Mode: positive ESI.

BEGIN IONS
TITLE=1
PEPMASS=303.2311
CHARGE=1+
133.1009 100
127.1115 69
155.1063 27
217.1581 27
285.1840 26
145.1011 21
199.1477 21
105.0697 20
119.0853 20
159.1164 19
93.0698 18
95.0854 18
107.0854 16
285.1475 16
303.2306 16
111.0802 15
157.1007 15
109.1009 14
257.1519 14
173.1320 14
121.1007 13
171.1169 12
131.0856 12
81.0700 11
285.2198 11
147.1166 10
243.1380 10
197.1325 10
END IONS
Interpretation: Composition C20H31O2+; not identified further. (p = 1.00). tR 541 s.
Assigned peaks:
  m/z 81.0700 C6H9+
  m/z 93.0698 C7H9+
  m/z 95.0854 C7H11+
  m/z 105.0697 C8H9+
  m/z 107.0854 C8H11+
  m/z 109.1009 C8H13+
  m/z 111.0802 C7H11O+
  m/z 119.0853 C9H11+
  m/z 127.1115 C8H15O+
  m/z 131.0856 C10H11+
  m/z 147.1166 C11H15+
  m/z 155.1063 C9H15O2+
  m/z 157.1007 C12H13+
  m/z 159.1164 C12H15+
  m/z 171.1169 C13H15+
  m/z 173.1320 C13H17+
  m/z 199.1477 C15H19+
  m/z 217.1581 C15H21O+ (C5H10O lost)
  m/z 285.2198 C20H29O+ (H2O lost)
  m/z 303.2306 C20H31O2+ precursor

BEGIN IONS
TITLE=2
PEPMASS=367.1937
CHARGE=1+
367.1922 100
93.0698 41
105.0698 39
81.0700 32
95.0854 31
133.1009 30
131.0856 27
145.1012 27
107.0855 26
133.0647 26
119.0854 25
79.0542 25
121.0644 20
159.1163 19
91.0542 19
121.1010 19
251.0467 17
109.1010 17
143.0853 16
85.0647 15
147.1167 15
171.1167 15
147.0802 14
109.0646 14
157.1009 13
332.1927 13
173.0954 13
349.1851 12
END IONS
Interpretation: Precursor ion composition C20H31O4S+; no structure assigned. tR 542 s.
Assigned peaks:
  m/z 79.0542 C6H7+
  m/z 81.0700 C6H9+
  m/z 85.0647 C5H9O+
  m/z 91.0542 C7H7+
  m/z 93.0698 C7H9+
  m/z 95.0854 C7H11+
  m/z 105.0698 C8H9+
  m/z 107.0855 C8H11+
  m/z 109.0646 C7H9O+
  m/z 109.1010 C8H13+
  m/z 119.0854 C9H11+
  m/z 121.0644 C8H9O+
  m/z 131.0856 C10H11+
  m/z 133.0647 C9H9O+
  m/z 143.0853 C11H11+
  m/z 147.0802 C10H11O+
  m/z 147.1167 C11H15+
  m/z 157.1009 C12H13+
  m/z 159.1163 C12H15+
  m/z 171.1167 C13H15+
  m/z 173.0954 C12H13O+
  m/z 367.1922 C20H31O4S+ precursor

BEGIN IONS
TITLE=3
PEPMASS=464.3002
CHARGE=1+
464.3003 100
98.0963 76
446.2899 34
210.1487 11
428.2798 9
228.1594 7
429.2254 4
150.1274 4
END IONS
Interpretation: Composition C26H42NO6+; not identified further. (p = 0.97). tR 545 s.
Assigned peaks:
  m/z 98.0963 C6H12N+
  m/z 150.1274 C10H16N+
  m/z 210.1487 C12H20NO2+
  m/z 228.1594 C12H22NO3+
  m/z 428.2798 C26H38NO4+ (2 H2O lost)
  m/z 446.2899 C26H40NO5+ (H2O lost)
  m/z 464.3003 C26H42NO6+ precursor

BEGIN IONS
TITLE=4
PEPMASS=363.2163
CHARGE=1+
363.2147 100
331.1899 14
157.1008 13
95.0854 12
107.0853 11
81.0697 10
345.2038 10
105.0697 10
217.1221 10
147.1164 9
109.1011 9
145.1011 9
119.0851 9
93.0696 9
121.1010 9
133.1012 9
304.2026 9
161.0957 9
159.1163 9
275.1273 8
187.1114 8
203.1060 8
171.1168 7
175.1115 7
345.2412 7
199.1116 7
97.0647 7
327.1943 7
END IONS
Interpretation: Composition C21H31O5+; not identified further. (p = 1.00). tR 545 s.
Assigned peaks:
  m/z 81.0697 C6H9+
  m/z 93.0696 C7H9+
  m/z 95.0854 C7H11+
  m/z 97.0647 C6H9O+
  m/z 105.0697 C8H9+
  m/z 107.0853 C8H11+
  m/z 109.1011 C8H13+
  m/z 119.0851 C9H11+
  m/z 147.1164 C11H15+
  m/z 157.1008 C12H13+
  m/z 159.1163 C12H15+
  m/z 161.0957 C11H13O+
  m/z 171.1168 C13H15+
  m/z 175.1115 C12H15O+
  m/z 187.1114 C13H15O+
  m/z 199.1116 C14H15O+
  m/z 203.1060 C13H15O2+
  m/z 217.1221 C14H17O2+
  m/z 275.1273 C16H19O4+ (C5H12O lost)
  m/z 304.2026 C19H28O3+•
  m/z 327.1943 C21H27O3+ (2 H2O lost)
  m/z 331.1899 C20H27O4+ (CH4O lost)
  m/z 363.2147 C21H31O5+ precursor

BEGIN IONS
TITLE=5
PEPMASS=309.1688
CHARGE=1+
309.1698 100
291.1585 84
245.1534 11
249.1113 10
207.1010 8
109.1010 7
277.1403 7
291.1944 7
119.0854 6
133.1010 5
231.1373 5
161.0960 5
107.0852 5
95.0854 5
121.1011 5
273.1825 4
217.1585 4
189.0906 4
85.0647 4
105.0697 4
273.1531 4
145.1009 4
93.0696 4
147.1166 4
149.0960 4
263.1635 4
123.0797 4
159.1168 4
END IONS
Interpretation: Ion C17H25O5+, likely [M+H]+ of C17H24O5; structure open. (p = 0.95). tR 546 s.
Assigned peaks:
  m/z 85.0647 C5H9O+
  m/z 93.0696 C7H9+
  m/z 95.0854 C7H11+
  m/z 105.0697 C8H9+
  m/z 107.0852 C8H11+
  m/z 109.1010 C8H13+
  m/z 119.0854 C9H11+
  m/z 123.0797 C8H11O+
  m/z 147.1166 C11H15+
  m/z 149.0960 C10H13O+
  m/z 159.1168 C12H15+
  m/z 161.0960 C11H13O+
  m/z 189.0906 C12H13O2+
  m/z 207.1010 C12H15O3+
  m/z 217.1585 C15H21O+ (C2H4O4 lost)
  m/z 231.1373 C15H19O2+ (C2H6O3 lost)
  m/z 245.1534 C16H21O2+ (CH2O2 + H2O lost)
  m/z 249.1113 C14H17O4+ (C3H8O lost)
  m/z 263.1635 C16H23O3+ (CH2O2 lost)
  m/z 291.1585 C17H23O4+ (H2O lost)
  m/z 309.1698 C17H25O5+ precursor
